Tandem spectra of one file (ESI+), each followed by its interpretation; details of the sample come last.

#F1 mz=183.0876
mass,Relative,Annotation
85.0283,286,C4H5O2+ (C2H10O4 lost)
83.0487,226,C5H7O+
81.0327,91,C5H5O+
69.0328,1000,C4H5O+
61.0281,241,C2H5O2+
57.0328,315,C3H5O+
55.0536,341,C4H7+
45.0324,111,C2H5O+
43.0169,282,C2H3O+
41.0379,90,C3H5+
Interpretation: Formula C6H14O6, ion [M+H]+. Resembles Mannitol (OCC(O)C(O)C(O)C(O)CO) but not peak for peak; possibly an isomer. tR 1.1 min.

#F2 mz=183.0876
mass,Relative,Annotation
92.0573,132,
83.0485,168,C5H7O+
78.0409,118,
69.0328,1000,C4H5O+
61.0279,319,C2H5O2+
57.0326,299,C3H5O+
53.0384,115,C4H5+
45.0326,261,C2H5O+
43.0169,819,C2H3O+
41.0380,562,C3H5+
Interpretation: C6H14O6, [M+H]+: Mannitol or an isomer (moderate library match). OCC(O)C(O)C(O)C(O)CO. tR 1.1 min.

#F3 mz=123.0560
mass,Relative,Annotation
80.0493,697,C5H6N+ (HNCO lost)
79.0414,83,
78.0338,667,C5H4N+ (CH3NO lost)
53.0384,1000,C4H5+ (C2H2N2O lost)
52.0300,129,
52.0174,159,C3H2N+ (C3H5NO lost)
51.0222,223,C4H3+ (C2H4N2O lost)
44.0127,60,
Interpretation: Level 2: Nicotinamide | C6H6N2O | [M+H]+ | N=C(O)c1cccnc1. tR 1.1 min.

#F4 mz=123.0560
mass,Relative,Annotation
80.0493,631,C5H6N+ (HNCO lost)
79.0412,33,
78.0337,401,C5H4N+ (CH3NO lost)
53.0384,1000,C4H5+ (C2H2N2O lost)
52.0300,62,
52.0174,193,C3H2N+ (C3H5NO lost)
51.0222,207,C4H3+ (C2H4N2O lost)
45.0326,27,
41.0377,23,
Interpretation: Putatively Nicotinamide (C6H6N2O, [M+H]+): N=C(O)c1cccnc1. tR 1.1 min.

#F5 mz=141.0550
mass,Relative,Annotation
141.0537,143,C7H9O3+ precursor
123.0444,102,C7H7O2+ (H2O lost)
113.0590,1000,C6H9O2+ (CO lost)
111.0431,336,C6H7O2+ (CH2O lost)
98.9827,63,
95.0487,91,C6H7O+ (CH2O2 lost)
83.0487,750,C5H7O+ (C2H2O2 lost)
73.0276,95,C3H5O2+ (C4H4O lost)
67.0535,204,C5H7+ (C2H2O3 lost)
55.0175,847,C3H3O+ (C4H6O2 lost)
Interpretation: The ion is C7H9O3+. Estimated probability 0.99. tR 1.1 min.

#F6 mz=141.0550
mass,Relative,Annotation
80.9738,93,
67.0530,48,C5H7+ (C2H2O3 lost)
65.0388,85,C5H5+ (C2H4O3 lost)
62.9628,52,
55.0534,143,C4H7+ (C3H2O3 lost)
55.0174,1000,C3H3O+ (C4H6O2 lost)
53.0379,281,C4H5+ (C3H4O3 lost)
43.0171,176,C2H3O+ (C5H6O2 lost)
41.0383,380,C3H5+
Interpretation: The ion is C7H9O3+. Estimated probability 1.00. tR 1.1 min.

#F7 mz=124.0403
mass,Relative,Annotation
124.0395,721,C6H6NO2+ precursor
106.0282,88,C6H4NO+ (H2O lost)
81.0522,130,
80.0493,1000,C5H6N+ (CO2 lost)
79.0395,26,
78.0338,821,C5H4N+ (CH2O2 lost)
54.0411,21,
53.0384,126,C4H5+ (C2HNO2 lost)
Interpretation: [M+H]+ of nicotinic acid (C6H5NO2); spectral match. n1cccc(C(=O)O)c1 Ambiguous: Isonicotinic acid (O=C(O)c1ccncc1) fits too. tR 1.1 min.

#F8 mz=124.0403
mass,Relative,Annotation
80.0492,660,C5H6N+ (CO2 lost)
79.0409,326,
78.0338,1000,C5H4N+ (CH2O2 lost)
54.0411,55,
53.0382,747,C4H5+ (C2HNO2 lost)
52.0300,312,
52.0178,397,C3H2N+ (C3H4O2 lost)
51.0221,361,C4H3+ (C2H3NO2 lost)
50.0143,34,
42.0412,41,
Interpretation: nicotinic acid, C6H5NO2, [M+H]+, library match (level 2). SMILES c1ccc(C(=O)O)cn1. tR 1.1 min.

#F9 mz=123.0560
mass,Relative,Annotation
80.0493,540,C5H6N+ (HNCO lost)
79.0414,74,
78.0337,484,C5H4N+ (CH3NO lost)
53.0384,1000,C4H5+ (C2H2N2O lost)
52.0298,109,
52.0175,195,C3H2N+ (C3H5NO lost)
51.0223,278,C4H3+ (C2H4N2O lost)
50.0146,37,
44.0128,45,
41.0384,29,
Interpretation: Neutral formula C6H6N2O ([M+H]+); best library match Nicotinamide, SMILES N=C(O)c1cccnc1. tR 1.1 min.

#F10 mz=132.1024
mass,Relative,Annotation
70.0642,80,C4H8N+ (C2H6O2 lost)
62.9809,90,
57.0568,532,
56.0490,857,C3H6N+ (C3H8O2 lost)
45.0325,80,C2H5O+ (C4H9NO lost)
44.0488,1000,C2H6N+ (C4H8O2 lost)
43.0405,104,
43.0168,95,C2H3O+ (C4H11NO lost)
42.0334,139,C2H4N+ (C4H10O2 lost)
41.0382,818,C3H5+ (C3H9NO2 lost)
Interpretation: C6H14NO2+; most likely C6H13NO2 as [M+H]+. No structure assigned. Class: Carboxylic acids and derivatives. Estimated probability 0.98. tR 1.1 min.
Structure candidates for C6H13NO2 [M+H]+, most likely first: 40% Leucine, CC(C)CC(N)C(=O)O; 20% Isoleucine, CCC(C)C(N)C(=O)O; 40% not listed

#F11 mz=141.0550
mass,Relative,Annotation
141.0544,112,C7H9O3+ precursor
123.0440,192,C7H7O2+ (H2O lost)
113.0590,623,C6H9O2+ (CO lost)
111.0430,54,C6H7O2+ (CH2O lost)
95.0483,168,
85.0279,139,C4H5O2+ (C3H4O lost)
83.0486,1000,C5H7O+ (C2H2O2 lost)
67.0540,102,C5H7+ (C2H2O3 lost)
55.0533,199,C4H7+ (C3H2O3 lost)
55.0174,472,C3H3O+ (C4H6O2 lost)
Interpretation: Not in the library, but it fragments like Hydroxytyrosol (OCCc1ccc(O)c(O)c1) offset by -14.0157 = -CH2. So [M+H]+ of C7H8O3. The formula is firmer than the structure. tR 1.2 min.

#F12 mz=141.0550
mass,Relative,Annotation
113.0590,108,C6H9O2+ (CO lost)
85.0285,45,C4H5O2+ (C3H4O lost)
83.0485,532,C5H7O+ (C2H2O2 lost)
80.9734,50,
78.0328,44,
67.0535,163,C5H7+ (C2H2O3 lost)
57.0327,78,C3H5O+ (C4H4O2 lost)
55.0537,293,C4H7+ (C3H2O3 lost)
55.0173,1000,C3H3O+ (C4H6O2 lost)
45.0329,64,C2H5O+ (C5H4O2 lost)
Interpretation: The ion is C7H9O3+. Estimated probability 1.00. tR 1.2 min.

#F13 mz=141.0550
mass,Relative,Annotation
83.0484,105,C5H7O+ (C2H2O2 lost)
80.9734,222,
65.0391,54,C5H5+ (C2H4O3 lost)
55.0814,45,
55.0534,84,C4H7+ (C3H2O3 lost)
55.0175,1000,C3H3O+ (C4H6O2 lost)
51.0220,214,C4H3+ (C3H6O3 lost)
45.0321,84,C2H5O+ (C5H4O2 lost)
42.0452,70,
41.0384,180,C3H5+
Interpretation: The ion is C7H9O3+. Estimated probability 1.00. tR 1.2 min.

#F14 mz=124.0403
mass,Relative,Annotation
81.0523,78,
80.0492,607,C5H6N+ (CO2 lost)
79.0406,244,
78.0335,1000,C5H4N+ (CH2O2 lost)
54.0412,131,
53.0379,720,C4H5+ (C2HNO2 lost)
52.0299,311,
52.0173,437,C3H2N+ (C3H4O2 lost)
51.0220,270,C4H3+ (C2H3NO2 lost)
44.9965,45,CHO2+ (C5H5N lost)
Interpretation: [M+H]+ of nicotinic acid (C6H5NO2); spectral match. O=C(O)c1cccnc1. tR 1.2 min.

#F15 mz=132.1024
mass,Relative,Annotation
86.0964,1000,C5H12N+ (CH2O2 lost)
69.0693,303,C5H9+ (CH5NO2 lost)
58.0646,35,
57.0566,102,
44.0492,736,C2H6N+ (C4H8O2 lost)
43.0535,283,C3H7+ (C3H7NO2 lost)
41.0382,236,C3H5+ (C3H9NO2 lost)
Interpretation: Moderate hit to Leucine, CC(C)CC(N)C(=O)O; C6H13NO2 as [M+H]+. The formula is firmer than the structure. The spectrum does not separate it from Isoleucine (CCC(C)C(N)C(=O)O). tR 1.2 min.

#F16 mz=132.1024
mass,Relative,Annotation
69.0690,62,C5H9+ (CH5NO2 lost)
58.0638,37,
57.0567,300,
56.0489,328,C3H6N+ (C3H8O2 lost)
55.0175,42,C3H3O+ (C3H11NO lost)
45.0324,104,C2H5O+ (C4H9NO lost)
44.0489,955,C2H6N+ (C4H8O2 lost)
43.0536,347,C3H7+ (C3H7NO2 lost)
42.0328,66,C2H4N+ (C4H10O2 lost)
41.0382,1000,C3H5+ (C3H9NO2 lost)
Interpretation: C6H14NO2+; most likely C6H13NO2 as [M+H]+. No structure assigned. Estimated probability 0.86. tR 1.2 min.
Structure candidates for C6H13NO2 [M+H]+, most likely first: 15% Leucine, CC(C)CC(N)C(=O)O; 6% Norleucine, CCCCC(N)C(=O)O; 79% not listed

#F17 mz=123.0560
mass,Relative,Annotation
123.0553,326,C6H7N2O+ precursor
106.0279,46,C6H4NO+ (NH3 lost)
80.0494,1000,C5H6N+ (HNCO lost)
79.0414,21,
78.0338,350,C5H4N+ (CH3NO lost)
77.0385,28,
53.0384,102,C4H5+ (C2H2N2O lost)
Interpretation: [M+H]+, C6H6N2O, N=C(O)c1cccnc1, Nicotinamide [level 2]. tR 1.2 min.

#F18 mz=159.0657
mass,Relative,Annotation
141.0546,339,C7H9O3+ (H2O lost)
123.0432,118,C7H7O2+ (2 H2O lost)
113.0591,1000,C6H9O2+ (CH2O2 lost)
111.0434,263,C6H7O2+ (CH4O2 lost)
95.0493,89,C6H7O+ (CH2O2 + H2O lost)
83.0489,669,C5H7O+ (C2H4O3 lost)
73.0283,108,
72.0799,38,
67.0541,64,C5H7+ (C2H4O4 lost)
55.0175,389,
Interpretation: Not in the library, but it fragments like adipic acid (O=C(O)CCCCC(=O)O) offset by +12.0000 = +C. So [M+H]+ of C7H10O4. Treat the relationship as a lead only. tR 1.2 min.

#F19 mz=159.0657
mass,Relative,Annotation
113.0896,52,
113.0590,233,C6H9O2+ (CH2O2 lost)
111.0431,79,C6H7O2+ (CH4O2 lost)
85.0284,56,C4H5O2+ (C3H6O2 lost)
83.0488,1000,C5H7O+ (C2H4O3 lost)
67.0534,109,C5H7+ (C2H4O4 lost)
55.0537,225,C4H7+
55.0175,721,C3H3O+
45.0327,144,C2H5O+
43.0170,169,C2H3O+
Interpretation: The ion is C7H11O4+. Estimated probability 0.99. tR 1.2 min.

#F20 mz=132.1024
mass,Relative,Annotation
86.0961,985,C5H12N+ (CH2O2 lost)
73.0639,25,C4H9O+ (C2H5NO lost)
69.0691,429,C5H9+ (CH5NO2 lost)
57.0565,45,
55.0535,30,
45.0326,28,
44.0487,1000,C2H6N+ (C4H8O2 lost)
43.0533,514,C3H7+ (C3H7NO2 lost)
41.0381,230,C3H5+ (C3H9NO2 lost)
Interpretation: Level 3: C6H13NO2 | [M+H]+ | Leucine or isomer | CC(C)CC(N)C(=O)O The isomer Isoleucine (CCC(C)C(N)C(=O)O) fits about as well. tR 1.2 min.

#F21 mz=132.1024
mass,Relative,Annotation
58.0646,81,C3H8N+ (C3H6O2 lost)
57.0562,362,
56.0490,207,C3H6N+ (C3H8O2 lost)
55.0535,99,C4H7+ (C2H7NO2 lost)
45.0322,37,
44.0488,1000,C2H6N+ (C4H8O2 lost)
43.0533,749,C3H7+ (C3H7NO2 lost)
43.0168,59,C2H3O+ (C4H11NO lost)
42.0332,58,C2H4N+ (C4H10O2 lost)
41.0381,738,C3H5+ (C3H9NO2 lost)
Interpretation: C6H14NO2+; most likely C6H13NO2 as [M+H]+. No structure assigned. Estimated probability 0.86. tR 1.2 min.
Structure candidates for C6H13NO2 [M+H]+, most likely first: 15% Leucine, CC(C)CC(N)C(=O)O; 6% Norleucine, CCCCC(N)C(=O)O; 79% not listed

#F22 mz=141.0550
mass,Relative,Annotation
141.0535,108,C7H9O3+ precursor
113.0591,1000,C6H9O2+ (CO lost)
111.0429,106,C6H7O2+ (CH2O lost)
95.0493,101,C6H7O+ (CH2O2 lost)
85.0282,64,C4H5O2+ (C3H4O lost)
83.0488,625,C5H7O+ (C2H2O2 lost)
67.0534,82,C5H7+ (C2H2O3 lost)
55.0535,182,C4H7+ (C3H2O3 lost)
55.0174,499,C3H3O+ (C4H6O2 lost)
41.0381,103,C3H5+
Interpretation: The ion is C7H9O3+. Estimated probability 0.99. May be an in-source fragment of F18. tR 1.2 min.

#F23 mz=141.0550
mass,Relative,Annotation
113.0586,202,C6H9O2+ (CO lost)
85.0282,205,C4H5O2+ (C3H4O lost)
83.0486,694,C5H7O+ (C2H2O2 lost)
81.0324,104,C5H5O+ (C2H4O2 lost)
67.0534,248,C5H7+ (C2H2O3 lost)
57.0321,75,C3H5O+ (C4H4O2 lost)
55.0534,549,C4H7+ (C3H2O3 lost)
55.0173,1000,C3H3O+ (C4H6O2 lost)
53.0383,134,C4H5+ (C3H4O3 lost)
43.0167,138,C2H3O+ (C5H6O2 lost)
Interpretation: The ion is C7H9O3+. Estimated probability 1.00. Co-elutes with F18, which gives this ion as a fragment: possibly formed in the source. tR 1.2 min.

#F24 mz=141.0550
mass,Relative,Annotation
81.0326,104,C5H5O+ (C2H4O2 lost)
67.0529,92,C5H7+ (C2H2O3 lost)
65.0385,123,C5H5+ (C2H4O3 lost)
62.9627,87,
55.0534,255,C4H7+ (C3H2O3 lost)
55.0173,1000,C3H3O+ (C4H6O2 lost)
53.0379,153,C4H5+ (C3H4O3 lost)
45.0321,268,C2H5O+ (C5H4O2 lost)
43.0166,248,C2H3O+ (C5H6O2 lost)
41.0372,807,C3H5+
Interpretation: The ion is C7H9O3+. Estimated probability 1.00. tR 1.2 min.

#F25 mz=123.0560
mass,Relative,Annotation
123.0546,408,C6H7N2O+ precursor
106.0283,51,C6H4NO+ (NH3 lost)
105.0440,24,C6H5N2+ (H2O lost)
96.0436,114,C5H6NO+ (HCN lost)
80.0492,1000,C5H6N+ (HNCO lost)
78.0336,258,C5H4N+ (CH3NO lost)
77.0383,38,
67.0535,43,
53.0382,85,C4H5+ (C2H2N2O lost)
51.0219,25,C4H3+ (C2H4N2O lost)
Interpretation: Level 2: Nicotinamide | C6H6N2O | [M+H]+ | N=C(O)c1cccnc1. tR 1.2 min.

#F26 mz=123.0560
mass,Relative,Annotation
80.0492,335,C5H6N+ (HNCO lost)
78.0334,382,C5H4N+ (CH3NO lost)
53.0380,1000,C4H5+ (C2H2N2O lost)
52.0308,34,
52.0171,60,C3H2N+ (C3H5NO lost)
51.0221,332,C4H3+ (C2H4N2O lost)
50.0142,38,
43.0165,42,
Interpretation: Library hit: Nicotinamide; C6H6N2O; [M+H]+; N=C(O)c1cccnc1. tR 1.2 min.

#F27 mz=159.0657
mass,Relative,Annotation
141.0542,295,C7H9O3+ (H2O lost)
123.0437,64,C7H7O2+ (2 H2O lost)
113.0905,40,
113.0591,1000,C6H9O2+ (CH2O2 lost)
111.0433,253,C6H7O2+ (CH4O2 lost)
83.0487,641,C5H7O+ (C2H4O3 lost)
73.0276,142,C3H5O2+ (C4H6O2 lost)
67.0532,57,C5H7+ (C2H4O4 lost)
55.0174,276,C3H3O+
45.0324,84,C2H5O+
Interpretation: The ion is C7H11O4+. Estimated probability 1.00. tR 1.2 min.

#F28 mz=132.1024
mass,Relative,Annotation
57.0568,109,
56.0492,178,C3H6N+ (C3H8O2 lost)
55.0533,84,C4H7+ (C2H7NO2 lost)
53.0384,43,C4H5+ (C2H9NO2 lost)
45.0326,123,C2H5O+ (C4H9NO lost)
44.0485,1000,C2H6N+ (C4H8O2 lost)
43.0533,917,C3H7+ (C3H7NO2 lost)
43.0168,60,C2H3O+ (C4H11NO lost)
42.0322,71,C2H4N+ (C4H10O2 lost)
41.0381,958,C3H5+ (C3H9NO2 lost)
Interpretation: The ion is C6H14NO2+. Estimated probability 0.92. tR 1.2 min.

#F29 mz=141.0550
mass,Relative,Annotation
113.0594,54,C6H9O2+ (CO lost)
95.0323,51,
83.0486,607,C5H7O+ (C2H2O2 lost)
67.0534,118,C5H7+ (C2H2O3 lost)
65.0373,45,C5H5+ (C2H4O3 lost)
57.0329,85,C3H5O+ (C4H4O2 lost)
55.0535,303,C4H7+ (C3H2O3 lost)
55.0173,1000,C3H3O+ (C4H6O2 lost)
43.0168,117,C2H3O+ (C5H6O2 lost)
41.0379,62,C3H5+
Interpretation: The ion is C7H9O3+. Estimated probability 1.00. tR 1.2 min.

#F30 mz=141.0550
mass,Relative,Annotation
95.0477,46,C6H7O+ (CH2O2 lost)
67.0161,48,C4H3O+ (C3H6O2 lost)
55.0533,146,C4H7+ (C3H2O3 lost)
55.0403,53,
55.0173,1000,C3H3O+ (C4H6O2 lost)
53.0379,78,C4H5+ (C3H4O3 lost)
48.9909,113,HO3+ (C7H8 lost)
43.0166,93,C2H3O+ (C5H6O2 lost)
41.9864,86,
41.0382,96,C3H5+
Interpretation: The ion is C7H9O3+. Estimated probability 1.00. tR 1.2 min.

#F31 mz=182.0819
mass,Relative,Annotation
182.0807,94,C9H12NO3+ precursor
165.0544,559,C9H9O3+ (NH3 lost)
147.0434,186,C9H7O2+ (H2O + NH3 lost)
136.0750,1000,C8H10NO+ (CH2O2 lost)
123.0438,223,C7H7O2+ (C2H5NO lost)
119.0487,202,C8H7O+ (CH5NO2 lost)
91.0530,91,C7H7+ (C2H5NO3 lost)
Interpretation: C9H11NO3, seen as [M+H]+. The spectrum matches Tyrosine, NC(Cc1ccc(O)cc1)C(=O)O (MSI level 2). tR 1.2 min.

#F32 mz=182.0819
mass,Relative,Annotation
147.0436,68,
136.0748,801,C8H10NO+ tyrosine immonium
123.0437,737,C7H7O2+ (C2H5NO lost)
119.0487,886,C8H7O+ (CH5NO2 lost)
107.0494,49,C7H7O+ hydroxybenzyl
103.0533,28,
95.0492,317,C6H7O+ (piece *c1ccc(O)cc1)
91.0534,1000,C7H7+ benzyl/tropylium
77.0385,77,C6H5+ phenyl
43.0166,28,
Interpretation: C9H11NO3, seen as [M+H]+. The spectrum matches Tyrosine, c1cc(O)ccc1CC(N)C(=O)O (MSI level 2). tR 1.2 min.

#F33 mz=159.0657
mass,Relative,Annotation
141.0541,204,C7H9O3+ (H2O lost)
123.0434,107,C7H7O2+ (2 H2O lost)
113.0592,1000,C6H9O2+ (CH2O2 lost)
111.0433,228,C6H7O2+ (CH4O2 lost)
95.0483,27,C6H7O+ (CH2O2 + H2O lost)
85.0286,22,C4H5O2+ (C3H6O2 lost)
83.0488,608,C5H7O+ (C2H4O3 lost)
73.0277,64,
67.0539,39,C5H7+ (C2H4O4 lost)
55.0175,275,
Interpretation: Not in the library, but it fragments like adipic acid (O=C(O)CCCCC(=O)O) offset by +12.0000 = +C. That gives C7H10O4 ([M+H]+). The formula is firmer than the structure. tR 1.3 min.

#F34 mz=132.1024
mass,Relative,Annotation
70.0637,36,
57.0567,162,
56.0492,195,C3H6N+ (C3H8O2 lost)
55.0534,46,C4H7+ (C2H7NO2 lost)
55.0176,40,C3H3O+ (C3H11NO lost)
45.0326,145,C2H5O+ (C4H9NO lost)
44.0490,1000,C2H6N+ (C4H8O2 lost)
43.0533,787,C3H7+ (C3H7NO2 lost)
42.0333,79,C2H4N+ (C4H10O2 lost)
41.0380,814,C3H5+ (C3H9NO2 lost)
Interpretation: The ion is C6H14NO2+. Estimated probability 0.92. tR 1.3 min.

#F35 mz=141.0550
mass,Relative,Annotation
141.0537,318,C7H9O3+ precursor
113.0593,723,C6H9O2+ (CO lost)
111.0437,98,C6H7O2+ (CH2O lost)
85.0291,73,C4H5O2+ (C3H4O lost)
83.0487,1000,C5H7O+ (C2H2O2 lost)
81.0331,217,C5H5O+ (C2H4O2 lost)
73.0275,63,C3H5O2+ (C4H4O lost)
67.0538,140,C5H7+ (C2H2O3 lost)
55.0537,110,C4H7+ (C3H2O3 lost)
55.0175,555,C3H3O+ (C4H6O2 lost)
Interpretation: The ion is C7H9O3+. Estimated probability 0.99. tR 1.3 min.

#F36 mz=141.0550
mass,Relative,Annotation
123.0198,56,
95.0488,118,C6H7O+ (CH2O2 lost)
83.0488,369,C5H7O+ (C2H2O2 lost)
81.0330,269,C5H5O+ (C2H4O2 lost)
67.0535,76,C5H7+ (C2H2O3 lost)
65.0377,78,C5H5+ (C2H4O3 lost)
57.0327,105,C3H5O+ (C4H4O2 lost)
55.0536,608,C4H7+ (C3H2O3 lost)
55.0175,1000,C3H3O+ (C4H6O2 lost)
43.0170,145,C2H3O+ (C5H6O2 lost)
Interpretation: The ion is C7H9O3+. Estimated probability 1.00. tR 1.3 min.

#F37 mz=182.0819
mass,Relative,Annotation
182.0812,108,C9H12NO3+ precursor
165.0551,465,C9H9O3+ (NH3 lost)
164.0708,69,
147.0440,285,C9H7O2+ (H2O + NH3 lost)
140.9590,36,
136.0753,1000,C8H10NO+ (CH2O2 lost)
123.0436,177,C7H7O2+ (C2H5NO lost)
122.0590,35,
119.0491,184,C8H7O+ (CH5NO2 lost)
91.0532,73,C7H7+ (C2H5NO3 lost)
Interpretation: [M+H]+ of Tyrosine (C9H11NO3); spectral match. NC(Cc1ccc(O)cc1)C(=O)O. tR 1.3 min.

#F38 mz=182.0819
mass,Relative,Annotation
147.0427,221,C9H7O2+ (H2O + NH3 lost)
136.0757,666,C8H10NO+ tyrosine immonium
123.0434,934,C7H7O2+ (C2H5NO lost)
119.0490,1000,C8H7O+ (CH5NO2 lost)
118.0644,125,C8H8N+ (CH2O2 + H2O lost)
103.0526,84,C8H7+ (CH5NO3 lost)
99.0097,156,
95.0485,256,C6H7O+ (piece *c1ccc(O)cc1)
91.0536,957,C7H7+ benzyl/tropylium
77.0367,146,
Interpretation: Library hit: Tyrosine; C9H11NO3; [M+H]+; NC(Cc1ccc(O)cc1)C(=O)O. tR 1.3 min.

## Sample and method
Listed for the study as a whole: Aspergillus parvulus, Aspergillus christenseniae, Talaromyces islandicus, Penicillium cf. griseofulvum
MS platform: 6545 Q-TOF LC/MS
Dataset: Production of fungal quinones - problems and prospects MS data
